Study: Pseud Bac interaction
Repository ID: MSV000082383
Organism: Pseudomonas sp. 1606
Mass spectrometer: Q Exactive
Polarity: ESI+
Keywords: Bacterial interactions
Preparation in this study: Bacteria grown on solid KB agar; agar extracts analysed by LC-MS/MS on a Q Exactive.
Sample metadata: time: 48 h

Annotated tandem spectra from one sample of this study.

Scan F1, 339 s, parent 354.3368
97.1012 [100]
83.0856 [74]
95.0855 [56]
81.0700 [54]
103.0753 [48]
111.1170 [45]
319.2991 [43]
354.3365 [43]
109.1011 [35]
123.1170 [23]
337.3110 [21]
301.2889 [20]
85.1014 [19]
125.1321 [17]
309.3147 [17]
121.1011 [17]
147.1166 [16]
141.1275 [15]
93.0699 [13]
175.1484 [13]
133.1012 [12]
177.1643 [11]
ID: The ion is C22H44NO2+. Confidence 0.96.
Assigned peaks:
m/z 81.0700 C6H9+
m/z 83.0856 C6H11+
m/z 85.1014 C6H13+
m/z 93.0699 C7H9+
m/z 95.0855 C7H11+
m/z 97.1012 C7H13+
m/z 103.0753 C5H11O2+
m/z 109.1011 C8H13+
m/z 111.1170 C8H15+
m/z 121.1011 C9H13+
m/z 123.1170 C9H15+
m/z 125.1321 C9H17+
m/z 133.1012 C10H13+
m/z 141.1275 C9H17O+
m/z 147.1166 C11H15+
m/z 175.1484 C13H19+
m/z 177.1643 C13H21+
m/z 301.2889 C22H37+ loss of 2 H2O + NH3
m/z 309.3147 C21H41O+ loss of CH3NO
m/z 319.2991 C22H39O+ loss of H2O + NH3
m/z 337.3110 C22H41O2+ loss of NH3
m/z 354.3365 C22H44NO2+ precursor

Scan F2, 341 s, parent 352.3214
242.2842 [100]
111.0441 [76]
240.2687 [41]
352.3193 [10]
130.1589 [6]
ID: The ion is C22H42NO2+. Confidence 1.00.
Assigned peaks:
m/z 111.0441 C6H7O2+
m/z 130.1589 C8H20N+
m/z 240.2687 C16H34N+
m/z 242.2842 C16H36N+
m/z 352.3193 C22H42NO2+ precursor

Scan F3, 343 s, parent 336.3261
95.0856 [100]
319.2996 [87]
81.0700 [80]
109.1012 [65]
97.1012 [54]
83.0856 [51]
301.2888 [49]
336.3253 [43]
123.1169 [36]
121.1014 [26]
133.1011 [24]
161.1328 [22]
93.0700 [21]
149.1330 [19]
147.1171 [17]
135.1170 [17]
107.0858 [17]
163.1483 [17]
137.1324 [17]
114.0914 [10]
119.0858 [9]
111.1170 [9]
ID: The ion is C22H42NO+. Confidence 0.99.
Assigned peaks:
m/z 81.0700 C6H9+
m/z 83.0856 C6H11+
m/z 93.0700 C7H9+
m/z 95.0856 C7H11+
m/z 97.1012 C7H13+
m/z 107.0858 C8H11+
m/z 109.1012 C8H13+
m/z 111.1170 C8H15+
m/z 114.0914 C6H12NO+
m/z 119.0858 C9H11+
m/z 121.1014 C9H13+
m/z 123.1169 C9H15+
m/z 133.1011 C10H13+
m/z 135.1170 C10H15+
m/z 137.1324 C10H17+
m/z 147.1171 C11H15+
m/z 149.1330 C11H17+
m/z 161.1328 C12H17+
m/z 163.1483 C12H19+
m/z 301.2888 C22H37+ loss of H2O + NH3
m/z 319.2996 C22H39O+ loss of NH3
m/z 336.3253 C22H42NO+ precursor

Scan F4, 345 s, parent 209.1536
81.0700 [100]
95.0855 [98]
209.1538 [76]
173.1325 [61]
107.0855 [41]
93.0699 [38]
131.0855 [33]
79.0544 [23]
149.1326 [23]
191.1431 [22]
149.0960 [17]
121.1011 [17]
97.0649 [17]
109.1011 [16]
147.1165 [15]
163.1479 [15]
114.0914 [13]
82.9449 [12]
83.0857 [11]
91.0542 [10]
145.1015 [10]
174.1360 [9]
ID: The ion is C13H21O2+. Confidence 1.00.
Assigned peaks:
m/z 79.0544 C6H7+
m/z 81.0700 C6H9+
m/z 83.0857 C6H11+
m/z 91.0542 C7H7+
m/z 93.0699 C7H9+
m/z 95.0855 C7H11+
m/z 97.0649 C6H9O+
m/z 107.0855 C8H11+
m/z 109.1011 C8H13+
m/z 121.1011 C9H13+ loss of C4H8O2
m/z 131.0855 C10H11+ loss of C3H10O2
m/z 145.1015 C11H13+ loss of C2H8O2
m/z 147.1165 C11H15+ loss of C2H6O2
m/z 149.0960 C10H13O+ loss of C3H8O
m/z 149.1326 C11H17+ loss of C2H4O2
m/z 163.1479 C12H19+ loss of CH2O2
m/z 173.1325 C13H17+ loss of 2 H2O
m/z 191.1431 C13H19O+ loss of H2O
m/z 209.1538 C13H21O2+ precursor

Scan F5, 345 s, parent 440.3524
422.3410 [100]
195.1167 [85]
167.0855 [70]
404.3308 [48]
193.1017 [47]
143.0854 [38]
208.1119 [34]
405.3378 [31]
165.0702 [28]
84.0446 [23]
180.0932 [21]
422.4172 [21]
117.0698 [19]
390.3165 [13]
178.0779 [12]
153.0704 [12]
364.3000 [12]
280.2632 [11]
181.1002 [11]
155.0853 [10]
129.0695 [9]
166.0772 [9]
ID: Best ion formula, uncertain: C29H46NO2+. Confidence 0.79.
Assigned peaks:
m/z 84.0446 C4H6NO+
m/z 117.0698 C9H9+
m/z 129.0695 C10H9+
m/z 143.0854 C11H11+
m/z 153.0704 C12H9+
m/z 155.0853 C12H11+
m/z 165.0702 C13H9+
m/z 167.0855 C13H11+
m/z 178.0779 C14H10+•
m/z 180.0932 C14H12+•
m/z 181.1002 C14H13+
m/z 193.1017 C15H13+
m/z 195.1167 C15H15+
m/z 208.1119 C15H14N+
m/z 280.2632 C18H34NO+
m/z 364.3000 C26H38N+ loss of C3H8O2
m/z 390.3165 C28H40N+ loss of CH6O2
m/z 404.3308 C29H42N+ loss of 2 H2O
m/z 405.3378 C29H43N+•
m/z 422.3410 C29H44NO+ loss of H2O

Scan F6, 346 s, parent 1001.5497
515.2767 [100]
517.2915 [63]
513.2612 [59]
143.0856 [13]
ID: Not annotated.

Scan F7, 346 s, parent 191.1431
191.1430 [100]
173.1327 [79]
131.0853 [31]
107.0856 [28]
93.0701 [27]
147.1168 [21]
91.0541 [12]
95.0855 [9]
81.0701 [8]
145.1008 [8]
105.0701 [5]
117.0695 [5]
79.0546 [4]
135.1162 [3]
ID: The ion is C13H19O+. Confidence 1.00.
Assigned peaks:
m/z 79.0546 C6H7+
m/z 81.0701 C6H9+
m/z 91.0541 C7H7+
m/z 93.0701 C7H9+ loss of C6H10O
m/z 95.0855 C7H11+ loss of C6H8O
m/z 105.0701 C8H9+ loss of C5H10O
m/z 107.0856 C8H11+ loss of C5H8O
m/z 117.0695 C9H9+ loss of C4H10O
m/z 131.0853 C10H11+ loss of C3H8O
m/z 135.1162 C10H15+ loss of C3H4O
m/z 145.1008 C11H13+ loss of C2H6O
m/z 147.1168 C11H15+ loss of C2H4O
m/z 173.1327 C13H17+ loss of H2O
m/z 191.1430 C13H19O+ precursor

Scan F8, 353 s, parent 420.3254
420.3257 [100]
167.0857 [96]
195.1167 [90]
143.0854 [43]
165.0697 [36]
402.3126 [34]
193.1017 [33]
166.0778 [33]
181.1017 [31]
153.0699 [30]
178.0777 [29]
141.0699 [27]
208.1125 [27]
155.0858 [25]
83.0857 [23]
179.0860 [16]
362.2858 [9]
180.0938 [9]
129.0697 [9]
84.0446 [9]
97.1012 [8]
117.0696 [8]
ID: Best formula C29H41NO as [M+H]+; not identified further.
Assigned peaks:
m/z 83.0857 C6H11+
m/z 84.0446 C4H6NO+
m/z 97.1012 C7H13+
m/z 117.0696 C9H9+
m/z 129.0697 C10H9+
m/z 141.0699 C11H9+
m/z 143.0854 C11H11+
m/z 153.0699 C12H9+
m/z 155.0858 C12H11+
m/z 165.0697 C13H9+
m/z 166.0778 C13H10+•
m/z 167.0857 C13H11+
m/z 178.0777 C14H10+•
m/z 179.0860 C14H11+
m/z 181.1017 C14H13+
m/z 193.1017 C15H13+
m/z 195.1167 C15H15+
m/z 208.1125 C15H14N+
m/z 420.3257 C29H42NO+ precursor

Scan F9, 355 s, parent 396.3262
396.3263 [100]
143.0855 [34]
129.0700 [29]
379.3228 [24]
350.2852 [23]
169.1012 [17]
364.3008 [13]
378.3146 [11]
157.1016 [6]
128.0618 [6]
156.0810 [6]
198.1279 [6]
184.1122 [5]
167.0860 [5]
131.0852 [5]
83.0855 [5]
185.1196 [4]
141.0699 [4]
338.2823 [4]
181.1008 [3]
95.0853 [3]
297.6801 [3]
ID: The ion is C27H42NO+. Confidence 0.99.
Assigned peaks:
m/z 83.0855 C6H11+
m/z 95.0853 C7H11+
m/z 128.0618 C10H8+•
m/z 129.0700 C10H9+
m/z 131.0852 C10H11+
m/z 141.0699 C11H9+
m/z 143.0855 C11H11+
m/z 156.0810 C11H10N+
m/z 157.1016 C12H13+
m/z 167.0860 C13H11+
m/z 169.1012 C13H13+
m/z 181.1008 C14H13+
m/z 184.1122 C13H14N+
m/z 185.1196 C13H15N+•
m/z 198.1279 C14H16N+
m/z 350.2852 C25H36N+ loss of C2H6O
m/z 364.3008 C26H38N+ loss of CH4O
m/z 378.3146 C27H40N+ loss of H2O
m/z 379.3228 C27H41N+•
m/z 396.3263 C27H42NO+ precursor

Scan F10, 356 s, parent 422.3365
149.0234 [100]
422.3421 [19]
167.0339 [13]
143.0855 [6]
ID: Unknown.

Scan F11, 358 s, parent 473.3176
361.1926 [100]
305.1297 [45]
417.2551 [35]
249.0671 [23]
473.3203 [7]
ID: C29H46O3P+; most likely C29H45O3P as [M+H]+. No structure assigned. Confidence 0.92.
Assigned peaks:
m/z 249.0671 C13H14O3P+
m/z 305.1297 C17H22O3P+
m/z 361.1926 C21H30O3P+
m/z 417.2551 C25H38O3P+ loss of C4H8
m/z 473.3203 C29H46O3P+ precursor
Possible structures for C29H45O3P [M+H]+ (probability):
25% CC(C)(C)c1ccc(OP(C)(=O)Oc2ccc(C(C)(C)C)cc2C(C)(C)C)c(C(C)(C)C)c1
14% bis(2,4-ditert-butylphenyl) methyl phosphite, COP(Oc1ccc(C(C)(C)C)cc1C(C)(C)C)Oc1ccc(C(C)(C)C)cc1C(C)(C)C
11% Cc1cc(C(C)(C)C)c(OP(O)Oc2ccc(C(C)(C)C)cc2C(C)(C)C)c(C(C)(C)C)c1
50% not listed

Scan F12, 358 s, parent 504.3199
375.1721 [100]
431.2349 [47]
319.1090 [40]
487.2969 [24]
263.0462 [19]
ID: Unknown.

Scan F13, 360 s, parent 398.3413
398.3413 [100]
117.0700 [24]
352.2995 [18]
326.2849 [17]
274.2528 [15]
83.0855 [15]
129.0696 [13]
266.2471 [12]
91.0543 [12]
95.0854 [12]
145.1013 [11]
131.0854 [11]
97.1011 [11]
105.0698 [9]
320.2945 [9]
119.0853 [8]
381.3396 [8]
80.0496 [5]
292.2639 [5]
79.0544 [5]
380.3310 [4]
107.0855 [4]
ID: C27H44NO+; most likely C27H43NO as [M+H]+. No structure assigned. Confidence 0.85.
Assigned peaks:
m/z 79.0544 C6H7+
m/z 80.0496 C5H6N+
m/z 83.0855 C6H11+
m/z 91.0543 C7H7+
m/z 95.0854 C7H11+
m/z 97.1011 C7H13+
m/z 105.0698 C8H9+
m/z 107.0855 C8H11+
m/z 117.0700 C9H9+
m/z 119.0853 C9H11+
m/z 129.0696 C10H9+
m/z 131.0854 C10H11+
m/z 145.1013 C11H13+
m/z 266.2471 C17H32NO+
m/z 274.2528 C19H32N+
m/z 292.2639 C19H34NO+
m/z 320.2945 C21H38NO+ loss of C6H6
m/z 326.2849 C23H36N+ loss of C4H8O
m/z 352.2995 C25H38N+ loss of C2H6O
m/z 380.3310 C27H42N+ loss of H2O
m/z 381.3396 C27H43N+•
m/z 398.3413 C27H44NO+ precursor

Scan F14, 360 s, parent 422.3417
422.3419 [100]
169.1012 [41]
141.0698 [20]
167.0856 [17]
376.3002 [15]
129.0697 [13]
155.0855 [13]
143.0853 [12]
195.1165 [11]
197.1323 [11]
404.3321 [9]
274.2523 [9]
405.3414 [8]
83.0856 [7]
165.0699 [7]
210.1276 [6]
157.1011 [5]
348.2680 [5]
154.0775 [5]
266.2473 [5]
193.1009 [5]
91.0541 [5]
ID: Best ion formula, uncertain: C29H44NO+. Confidence 0.65.
Assigned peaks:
m/z 83.0856 C6H11+
m/z 91.0541 C7H7+
m/z 129.0697 C10H9+
m/z 141.0698 C11H9+
m/z 143.0853 C11H11+
m/z 154.0775 C12H10+•
m/z 155.0855 C12H11+
m/z 157.1011 C12H13+
m/z 165.0699 C13H9+
m/z 167.0856 C13H11+
m/z 169.1012 C13H13+
m/z 193.1009 C15H13+
m/z 195.1165 C15H15+
m/z 197.1323 C15H17+
m/z 210.1276 C15H16N+
m/z 266.2473 C17H32NO+
m/z 274.2523 C19H32N+
m/z 348.2680 C25H34N+ loss of C4H10O
m/z 376.3002 C27H38N+ loss of C2H6O
m/z 404.3321 C29H42N+ loss of H2O
m/z 422.3419 C29H44NO+ precursor

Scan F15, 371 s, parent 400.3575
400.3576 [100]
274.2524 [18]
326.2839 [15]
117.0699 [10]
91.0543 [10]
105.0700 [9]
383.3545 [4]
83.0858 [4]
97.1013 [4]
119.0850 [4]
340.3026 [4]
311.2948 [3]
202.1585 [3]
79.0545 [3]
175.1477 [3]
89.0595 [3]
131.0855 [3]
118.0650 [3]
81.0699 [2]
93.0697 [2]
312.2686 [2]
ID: The ion is C27H46NO+. Confidence 0.90.
Assigned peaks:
m/z 79.0545 C6H7+
m/z 81.0699 C6H9+
m/z 83.0858 C6H11+
m/z 91.0543 C7H7+
m/z 93.0697 C7H9+
m/z 97.1013 C7H13+
m/z 105.0700 C8H9+
m/z 117.0699 C9H9+
m/z 118.0650 C8H8N+
m/z 119.0850 C9H11+
m/z 131.0855 C10H11+
m/z 175.1477 C13H19+
m/z 202.1585 C14H20N+
m/z 274.2524 C19H32N+
m/z 312.2686 C22H34N+ loss of C5H12O
m/z 326.2839 C23H36N+ loss of C4H10O
m/z 383.3545 C27H45N+•
m/z 400.3576 C27H46NO+ precursor

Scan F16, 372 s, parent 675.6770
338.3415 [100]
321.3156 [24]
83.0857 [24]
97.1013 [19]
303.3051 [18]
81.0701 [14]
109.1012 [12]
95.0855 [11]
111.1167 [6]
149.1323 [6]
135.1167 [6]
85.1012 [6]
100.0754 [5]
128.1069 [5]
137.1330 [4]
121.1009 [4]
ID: The ion is C44H87N2O2+. Confidence 0.99.
Assigned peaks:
m/z 81.0701 C6H9+
m/z 83.0857 C6H11+
m/z 85.1012 C6H13+
m/z 95.0855 C7H11+
m/z 97.1013 C7H13+
m/z 100.0754 C5H10NO+
m/z 109.1012 C8H13+
m/z 111.1167 C8H15+
m/z 121.1009 C9H13+
m/z 128.1069 C7H14NO+
m/z 135.1167 C10H15+
m/z 137.1330 C10H17+
m/z 149.1323 C11H17+
m/z 303.3051 C22H39+
m/z 321.3156 C22H41O+
m/z 338.3415 C22H44NO+

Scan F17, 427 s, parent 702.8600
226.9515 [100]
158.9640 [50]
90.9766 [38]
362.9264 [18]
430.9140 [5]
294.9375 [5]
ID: Not annotated.

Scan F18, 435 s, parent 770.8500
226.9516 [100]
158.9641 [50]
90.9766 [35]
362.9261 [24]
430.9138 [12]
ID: No confident match or formula.

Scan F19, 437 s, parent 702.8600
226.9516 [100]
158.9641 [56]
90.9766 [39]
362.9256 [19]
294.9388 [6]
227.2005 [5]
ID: Unassigned.

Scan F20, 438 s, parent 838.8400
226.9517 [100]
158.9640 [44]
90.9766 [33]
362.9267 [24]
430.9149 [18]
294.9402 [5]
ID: No annotation.

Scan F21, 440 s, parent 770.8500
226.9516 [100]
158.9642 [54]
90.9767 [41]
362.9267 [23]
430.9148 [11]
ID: Unassigned.

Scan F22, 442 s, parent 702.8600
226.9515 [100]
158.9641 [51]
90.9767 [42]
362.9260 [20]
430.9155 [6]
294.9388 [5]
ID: Unassigned.

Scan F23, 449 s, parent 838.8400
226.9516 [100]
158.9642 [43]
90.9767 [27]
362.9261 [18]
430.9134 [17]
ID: Not annotated.

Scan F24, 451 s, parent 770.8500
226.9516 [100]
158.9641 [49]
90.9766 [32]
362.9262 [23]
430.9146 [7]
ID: No confident match or formula.

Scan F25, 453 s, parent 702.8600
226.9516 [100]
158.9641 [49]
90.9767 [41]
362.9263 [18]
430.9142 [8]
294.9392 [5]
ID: Not annotated.
